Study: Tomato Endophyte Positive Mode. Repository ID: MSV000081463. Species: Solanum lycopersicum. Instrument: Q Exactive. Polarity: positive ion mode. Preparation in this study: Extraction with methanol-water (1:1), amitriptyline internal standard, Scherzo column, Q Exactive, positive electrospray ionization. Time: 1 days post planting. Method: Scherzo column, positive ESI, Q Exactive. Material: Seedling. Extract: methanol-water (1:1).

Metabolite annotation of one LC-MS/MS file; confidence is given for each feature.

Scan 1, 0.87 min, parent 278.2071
peaks = [(72.0811, 87, "C4H10N+"), (84.0809, 73, "C5H10N+"), (98.0966, 13, "C6H12N+"), (112.1121, 100, "C7H14N+"), (129.1387, 54, "C7H17N2+"), (144.1021, 14, "C7H14NO2+"), (146.1653, 15, "C7H20N3+"), (155.1180, 22), (186.1126, 34, "C9H16NO3+"), (204.1234, 36, "C9H18NO4+"), (209.1496, 11, "C8H21N2O4+"), (242.1862, 23, "C12H24N3O2+"), (260.1969, 11, "C12H26N3O3+"), (278.2073, 97, "C12H28N3O4+ precursor")]
-> Likely formula C12H27N3O4 ([M+H]+, ion C12H28N3O4+).

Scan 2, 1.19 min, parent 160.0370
peaks = [(70.0655, 8), (71.0688, 2), (79.0544, 2), (81.0338, 2), (86.0602, 2), (87.0442, 2), (100.0758, 2), (114.0551, 1), (114.0914, 6), (116.0472, 100, "C6H7NNa+"), (124.0760, 2), (125.0598, 3), (142.0863, 5), (160.0371, 14, "C7H7NNaO2+ precursor")]
-> Likely formula C7H7NO2 ([M+Na]+, ion C7H7NNaO2+).
Possible structures for C7H7NO2 [M+Na]+ (probability): 2-Pyridylacetic acid, O=C(O)Cc1ccccn1: 12%; 6-methylpyridine-2-carboxylic acid, Cc1cccc(C(=O)O)n1: 6%; none of these: 82%

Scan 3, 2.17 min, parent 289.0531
peaks = [(70.0659, 1), (84.0809, 1), (87.9771, 11), (127.0367, 6, "C4H8NaO3+"), (185.0419, 4, "C6H10NaO5+"), (191.0246, 1), (193.0206, 1), (194.9769, 1, "C4H3O9+"), (203.0533, 2, "C6H12NaO6+"), (215.0249, 3), (227.0526, 2, "C8H12NaO6+"), (245.0632, 10, "C8H14NaO7+"), (271.0412, 1), (289.0528, 100, "C9H14NaO9+ precursor")]
-> Likely formula C9H14O9 ([M+Na]+, ion C9H14NaO9+).
Possible structures for C9H14O9 [M+Na]+ (probability): O=C(O)CC(=O)OCC1OC(O)C(O)C(O)C1O: 24%; O=CC(O)C(O)C(O)C(O)COC(=O)CC(=O)O: 5%; none of these: 71%

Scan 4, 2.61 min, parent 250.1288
peaks = [(84.0445, 64, "C4H6NO+"), (85.0286, 47, "C4H5O2+"), (88.0395, 46, "C3H6NO2+"), (126.0552, 100, "C6H8NO2+"), (127.0390, 23, "C6H7O3+"), (138.0552, 81, "C7H8NO2+"), (168.0657, 24, "C8H10NO3+"), (169.0079, 25), (176.0922, 21, "C7H14NO4+"), (186.0222, 28), (204.0870, 33, "C8H14NO5+"), (204.1230, 21, "C9H18NO4+"), (232.0825, 28), (232.1547, 33)]
-> [M+H]+ of CAR 3:0;O2, C10H19NO6 (rule-based lipid annotation).

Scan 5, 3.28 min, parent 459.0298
peaks = [(98.9755, 41), (116.9860, 23, "H7O3P2+"), (143.0018, 21, "C2H9O3P2+"), (150.9916, 15), (156.9811, 15, "C2H7O4P2+"), (158.9968, 22, "C2H9O4P2+"), (161.0123, 16, "C2H11O4P2+"), (174.9916, 28, "C2H9O5P2+"), (193.0023, 17, "C2H11O6P2+"), (248.9919, 55, "C4H11O8P2+"), (267.0024, 67, "C4H13O9P2+"), (404.9982, 47, "C10H15O13P2+"), (423.0091, 100, "C10H17O14P2+"), (441.0199, 19, "C10H19O15P2+")]
-> Formula C10H20O16P2 ([M+H]+), rings plus double bonds: 2. No structure assigned.

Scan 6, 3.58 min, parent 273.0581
peaks = [(116.9662, 7), (139.0000, 5, "C4H4NaO4+"), (140.9660, 4, "CHO8+"), (153.0168, 5, "C5H6NaO4+"), (158.9769, 10), (182.9772, 2), (193.0970, 6), (199.0213, 5, "C6H8NaO6+"), (213.0371, 31, "C7H10NaO6+"), (216.9826, 6), (223.1074, 2), (255.0482, 14, "C9H12NaO7+"), (255.1335, 4), (273.0580, 100, "C9H14NaO8+ precursor")]
-> Likely formula C9H14O8 ([M+Na]+, ion C9H14NaO8+).

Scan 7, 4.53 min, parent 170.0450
peaks = [(82.0290, 4), (83.0130, 5, "C4H3O2+"), (84.0447, 4), (86.0601, 2), (87.0078, 2), (98.9843, 2), (110.0238, 25, "C5H4NO2+"), (114.0552, 76, "C5H8NO2+"), (124.0759, 3), (128.0709, 2), (142.0502, 100, "C6H8NO3+"), (142.0865, 3), (152.0707, 3), (170.0449, 6, "C7H8NO4+ precursor")]
-> Composition C7H8NO4+; not identified further.
Possible structures (probability): Macpca, O=C(O)CC(=O)NC1(C(=O)O)CC1 as [M+H-H2O]+: 22%; CC(O)C(NC(=O)CC(=O)O)C(=O)O as [M+H-2H2O]+ (in silico): 4%; none of these: 74%

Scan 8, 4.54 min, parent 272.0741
peaks = [(70.0656, 4, "C4H8N+"), (84.0812, 3, "C5H10N+"), (97.0280, 3, "C5H5O2+"), (113.0211, 29, "C3H6NaO3+"), (152.0321, 14, "C5H7NNaO3+"), (172.9524, 7), (187.0582, 5, "C6H12NaO5+"), (212.9068, 6), (227.9301, 3), (228.0849, 35, "C8H15NNaO5+"), (230.9175, 3), (244.9328, 14), (246.9127, 11), (272.0741, 100, "C9H15NNaO7+ precursor")]
-> Likely formula C9H15NO7 ([M+Na]+, ion C9H15NNaO7+).
Possible structures for C9H15NO7 [M+Na]+ (probability): CC(N=CC1(O)OCC(O)C(O)C1O)C(=O)O: 7%; CC(=NC1C(O)OC(CO)C(O)C1O)C(=O)O: 4%; none of these: 89%

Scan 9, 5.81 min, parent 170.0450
peaks = [(82.0290, 11, "C4H4NO+"), (83.0130, 24, "C4H3O2+"), (100.0396, 2), (108.0444, 2), (110.0238, 100, "C5H4NO2+"), (124.0755, 2), (128.0707, 2), (142.0865, 2), (152.0714, 2), (156.0293, 3), (170.0449, 6, "C7H8NO4+ precursor")]
-> Composition C7H8NO4+; not identified further.

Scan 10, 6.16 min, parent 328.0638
peaks = [(110.0578, 17, "C4H9NNaO+"), (112.1122, 3, "C7H14N+"), (112.9999, 3), (132.0809, 2, "C9H10N+"), (166.0471, 2, "C6H9NNaO3+"), (194.0424, 16, "C7H9NNaO4+"), (197.0063, 7, "C6H6NaO6+"), (224.0530, 10, "C8H11NNaO5+"), (266.0641, 3, "C10H13NNaO6+"), (284.0735, 27, "C10H15NNaO7+"), (292.0439, 3), (310.0525, 44, "C11H13NNaO8+"), (310.1286, 5), (328.0639, 100, "C11H15NNaO9+ precursor")]
-> Likely formula C11H15NO9 ([M+Na]+, ion C11H15NNaO9+). Likely class: Carboxylic acids and derivatives.

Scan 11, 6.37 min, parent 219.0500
peaks = [(71.0130, 18, "C3H3O2+"), (75.0443, 41, "C3H7O2+"), (87.0441, 19, "C4H7O2+"), (89.0234, 4, "C3H5O3+"), (103.0390, 63, "C4H7O3+"), (131.0339, 13, "C5H7O4+"), (146.0606, 3), (155.0336, 2), (159.0289, 100, "C6H7O5+"), (177.0081, 7), (187.0240, 11, "C7H7O6+"), (195.0181, 3), (200.1284, 4), (219.0501, 12, "C8H11O7+ precursor")]
-> Likely formula C8H10O7 ([M+H]+, ion C8H11O7+).

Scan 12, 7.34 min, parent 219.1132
peaks = [(74.0603, 100, "C3H8NO+"), (130.0653, 31, "C9H8N+"), (144.0811, 5, "C10H10N+"), (154.9419, 3), (156.0812, 3), (158.0603, 4), (158.0834, 2), (172.9525, 23), (183.0922, 4), (190.9634, 10), (195.9193, 3), (200.9838, 9), (201.1023, 62, "C12H13N2O+"), (219.1132, 16, "C12H15N2O2+ precursor")]
-> Likely formula C12H14N2O2 ([M+H]+, ion C12H15N2O2+).
Possible structures for C12H14N2O2 [M+H]+ (probability): 2-(2-hydroxyethylamino)-1-(1H-indol-3-yl)ethanone, O=C(CNCCO)c1c[nH]c2ccccc12: 56%; none of these: 44%

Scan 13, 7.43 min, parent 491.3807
peaks = [(72.0811, 10, "C4H10N+"), (84.0809, 79, "C5H10N+"), (98.0964, 47, "C6H12N+"), (112.1121, 92, "C7H14N+"), (129.1386, 42, "C7H17N2+"), (184.1696, 66, "C11H22NO+"), (185.1284, 12, "C9H17N2O2+"), (253.2275, 13, "C15H29N2O+"), (255.2430, 19, "C15H31N2O+"), (298.2845, 19, "C17H36N3O+"), (329.3272, 18, "C18H41N4O+"), (455.3595, 17, "C24H47N4O4+"), (473.3696, 13, "C24H49N4O5+"), (491.3804, 100, "C24H51N4O6+ precursor")]
-> Likely formula C24H50N4O6 ([M+H]+, ion C24H51N4O6+).

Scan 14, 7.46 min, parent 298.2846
peaks = [(70.0655, 3), (72.0811, 6, "C4H10N+"), (84.0809, 2), (98.0965, 100, "C6H12N+"), (110.0965, 3), (127.1118, 3), (155.1543, 2), (184.1697, 25, "C11H22NO+"), (227.2117, 3), (241.2276, 2), (255.2430, 6, "C15H31N2O+"), (281.2588, 3), (298.2847, 13, "C17H36N3O+ precursor")]
-> Level 4: C17H36N3O+. Co-elutes with 13, which gives this ion as a fragment: possibly formed in the source.

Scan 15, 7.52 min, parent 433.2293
peaks = [(70.0655, 21, "C4H8N+"), (72.0810, 19, "C4H10N+"), (74.0603, 100, "C3H8NO+"), (84.0445, 39, "C4H6NO+"), (84.0809, 23, "C5H10N+"), (86.0966, 86, "C5H12N+"), (102.0550, 30, "C4H8NO2+"), (112.1121, 24, "C7H14N+"), (173.0921, 19, "C7H13N2O3+"), (191.1027, 87, "C7H15N2O4+"), (197.1285, 26, "C10H17N2O2+"), (215.1393, 69, "C10H19N2O3+"), (326.1713, 22, "C15H24N3O5+"), (397.2065, 19, "C18H29N4O6+")]
-> Likely formula C18H32N4O8 ([M+H]+, ion C18H33N4O8+).

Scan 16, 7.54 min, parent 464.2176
peaks = [(86.0966, 72, "C5H12N+"), (87.0554, 19, "C3H7N2O+"), (104.0529, 100, "C4H10NS+"), (133.0608, 78, "C4H9N2O3+"), (143.0816, 40, "C6H11N2O2+"), (173.1285, 11, "C8H17N2O2+"), (183.1129, 7, "C9H15N2O2+"), (191.0850, 18), (201.1234, 15, "C9H17N2O3+"), (219.0801, 13), (247.0749, 9), (264.1011, 46, "C9H18N3O4S+"), (314.1527, 14, "C14H24N3O3S+"), (351.1335, 9, "C12H23N4O6S+")]
-> Likely formula C18H33N5O7S ([M+H]+, ion C18H34N5O7S+).
Possible structures for C18H33N5O7S [M+H]+ (probability): CCC(C)C(N)C(=O)NC(CO)C(=O)NC(CCSC)C(=O)NC(CC(N)=O)C(=O)O (in silico): 13%; none of these: 87%

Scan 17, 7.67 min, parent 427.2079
peaks = [(70.0655, 7, "C4H8N+"), (72.0811, 6, "C4H10N+"), (117.0337, 5, "C8H5O+"), (140.1071, 12, "C8H14NO+"), (145.0285, 37, "C9H5O2+"), (150.0918, 6, "C9H12NO+"), (167.1183, 6, "C9H15N2O+"), (177.0548, 100, "C10H9O3+"), (248.1281, 5, "C14H18NO3+"), (265.1545, 5, "C14H21N2O3+"), (343.1657, 39, "C19H23N2O4+"), (373.1769, 6, "C20H25N2O5+"), (409.1984, 4, "C20H29N2O7+"), (427.2084, 6, "C20H31N2O8+ precursor")]
-> Likely formula C20H30N2O8 ([M+H]+, ion C20H31N2O8+).
Possible structures for C20H30N2O8 [M+H]+ (probability): COc1cc(C=CC(=O)NCCCCNCC(=O)C(O)C(O)C(O)CO)ccc1O (in silico): 22%; none of these: 78%

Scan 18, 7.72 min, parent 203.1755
peaks = [(70.0654, 3), (72.0811, 36, "C4H10N+"), (73.0651, 17, "C4H9O+"), (76.0395, 3), (84.0809, 19, "C5H10N+"), (86.0966, 6, "C5H12N+"), (87.0803, 2), (88.0395, 5, "C3H6NO2+"), (112.1121, 79, "C7H14N+"), (129.1387, 56, "C7H17N2+"), (130.0864, 17, "C6H12NO2+"), (144.1020, 6, "C7H14NO2+"), (186.1490, 100, "C10H20NO2+"), (203.1756, 27, "C10H23N2O2+ precursor")]
-> Composition C10H23N2O2+; not identified further.

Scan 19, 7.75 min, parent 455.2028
peaks = [(70.0654, 7, "C4H8N+"), (81.0337, 5, "C5H5O+"), (84.0809, 28, "C5H10N+"), (86.0966, 9, "C5H12N+"), (119.0493, 12, "C8H7O+"), (147.0442, 100, "C9H7O2+"), (164.1072, 10, "C10H14NO+"), (181.1336, 6, "C10H17N2O+"), (225.1233, 9, "C11H17N2O3+"), (255.1343, 5, "C12H19N2O4+"), (327.1707, 5, "C19H23N2O3+"), (371.1607, 34, "C20H23N2O5+"), (383.1611, 5, "C21H23N2O5+"), (401.1718, 8, "C21H25N2O6+")]
-> Likely formula C21H30N2O9 ([M+H]+, ion C21H31N2O9+).

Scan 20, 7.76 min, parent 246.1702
peaks = [(84.0809, 13, "C5H10N+"), (86.0966, 36, "C5H12N+"), (87.0998, 20), (98.0601, 9, "C5H8NO+"), (110.0601, 11, "C6H8NO+"), (128.0707, 20, "C6H10NO2+"), (138.0186, 16), (152.0343, 19), (186.0763, 21), (196.0606, 15), (210.1491, 53, "C12H20NO2+"), (228.1248, 19), (228.1596, 74, "C12H22NO3+"), (246.1699, 100, "C12H24NO4+ precursor")]
-> Composition C12H24NO4+; not identified further.

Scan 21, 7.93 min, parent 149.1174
peaks = [(71.9296, 3), (73.0651, 100, "C4H9O+"), (84.0810, 8), (89.9398, 2), (93.0700, 3), (105.0336, 1), (107.0493, 1), (107.9504, 6), (121.0284, 3), (121.0649, 1), (122.0191, 2), (125.9611, 11), (128.1252, 6), (130.9665, 5)]
-> Likely formula C7H16O3 ([M+H]+, ion C7H17O3+). Likely class: Organooxygen compounds.

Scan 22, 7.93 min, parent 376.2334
peaks = [(82.0652, 1), (84.0809, 100, "C5H10N+"), (85.0285, 3), (144.1020, 20, "C7H14NO2+"), (288.1437, 2), (376.2337, 38, "C18H34NO7+ precursor")]
-> Best ion formula, uncertain: C18H34NO7+.

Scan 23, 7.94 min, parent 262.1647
peaks = [(70.0655, 16, "C4H8N+"), (81.0701, 4, "C6H9+"), (84.0809, 5, "C5H10N+"), (86.0966, 4), (88.0758, 100, "C4H10NO+"), (102.0551, 6, "C4H8NO2+"), (112.1122, 5, "C7H14N+"), (130.0866, 6, "C6H12NO2+"), (142.1228, 7, "C8H16NO+"), (148.0970, 18, "C6H14NO3+"), (188.1283, 12, "C9H18NO3+"), (216.1596, 22, "C11H22NO3+"), (244.2271, 11), (262.1646, 56, "C12H24NO5+ precursor")]
-> Likely formula C12H23NO5 ([M+H]+, ion C12H24NO5+).

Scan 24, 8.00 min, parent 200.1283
peaks = [(72.0447, 10, "C3H6NO+"), (72.0811, 6, "C4H10N+"), (84.0809, 5, "C5H10N+"), (85.0286, 5, "C4H5O2+"), (88.1121, 3, "C5H14N+"), (128.9509, 5), (130.0500, 19, "C5H8NO3+"), (140.1071, 4, "C8H14NO+"), (144.0655, 4, "C6H10NO3+"), (146.9614, 5), (164.1068, 3, "C10H14NO+"), (182.1177, 16, "C10H16NO2+"), (184.1695, 4), (200.1282, 100, "C10H18NO3+ precursor")]
-> Composition C10H18NO3+; not identified further.

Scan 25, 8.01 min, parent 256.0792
peaks = [(72.0811, 9, "C4H10N+"), (81.0701, 2, "C6H9+"), (84.0809, 11, "C5H10N+"), (112.1120, 3), (121.0649, 3, "C8H9O+"), (184.1695, 7), (192.0267, 4), (192.1021, 5), (206.0426, 19), (224.0531, 4, "C8H11NNaO5+"), (238.0690, 26, "C9H13NNaO5+"), (238.1063, 9), (238.1801, 3), (256.0792, 100, "C9H15NNaO6+ precursor")]
-> Likely formula C9H15NO6 ([M+Na]+, ion C9H15NNaO6+).

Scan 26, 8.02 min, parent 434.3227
peaks = [(70.0654, 100, "C4H8N+"), (72.0810, 11, "C4H10N+"), (84.0809, 74, "C5H10N+"), (98.0965, 22, "C6H12N+"), (176.0918, 10, "C7H14NO4+"), (196.1698, 14, "C12H22NO+"), (198.1853, 31, "C12H24NO+"), (227.2120, 13, "C13H27N2O+"), (241.2274, 53, "C14H29N2O+"), (255.2430, 17, "C15H31N2O+"), (272.2695, 21, "C15H34N3O+"), (398.3018, 19, "C21H40N3O4+"), (416.3119, 13, "C21H42N3O5+"), (434.3238, 74, "C21H44N3O6+ precursor")]
-> Likely formula C21H43N3O6 ([M+H]+, ion C21H44N3O6+).

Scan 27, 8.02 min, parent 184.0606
peaks = [(82.0290, 11, "C4H4NO+"), (83.0129, 29, "C4H3O2+"), (84.0446, 2), (94.0288, 2), (100.0393, 1), (110.0237, 100, "C5H4NO2+"), (156.0293, 14, "C6H6NO4+"), (184.0605, 5, "C8H10NO4+ precursor")]
-> Composition C8H10NO4+; not identified further.

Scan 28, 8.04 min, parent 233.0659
peaks = [(71.0131, 19, "C3H3O2+"), (73.0287, 3), (75.0079, 9, "C2H3O3+"), (75.0443, 41, "C3H7O2+"), (87.0442, 21, "C4H7O2+"), (89.0234, 5, "C3H5O3+"), (103.0390, 60, "C4H7O3+"), (131.0339, 20, "C5H7O4+"), (159.0290, 100, "C6H7O5+"), (160.0366, 4), (161.0447, 4), (173.0446, 9, "C7H9O5+"), (187.0238, 10, "C7H7O6+"), (233.0655, 12, "C9H13O7+ precursor")]
-> Composition C9H13O7+; not identified further.

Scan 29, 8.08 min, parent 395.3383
peaks = [(84.0809, 15, "C5H10N+"), (111.0918, 31, "C6H11N2+"), (112.1121, 6, "C7H14N+"), (127.1117, 5, "C8H15O+"), (130.1228, 7, "C7H16NO+"), (152.1309, 33), (163.0392, 7), (184.1697, 54, "C11H22NO+"), (195.1492, 35, "C11H19N2O+"), (233.0257, 19), (255.2431, 60, "C15H31N2O+"), (352.3201, 51), (378.3122, 11, "C22H40N3O2+"), (395.3379, 100, "C22H43N4O2+ precursor")]
-> Likely formula C22H42N4O2 ([M+H]+, ion C22H43N4O2+).

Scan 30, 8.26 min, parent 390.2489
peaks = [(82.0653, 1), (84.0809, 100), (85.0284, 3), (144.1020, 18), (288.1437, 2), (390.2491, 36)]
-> Formula only (level 4): ion C19H36NO7+; adduct uncertain.
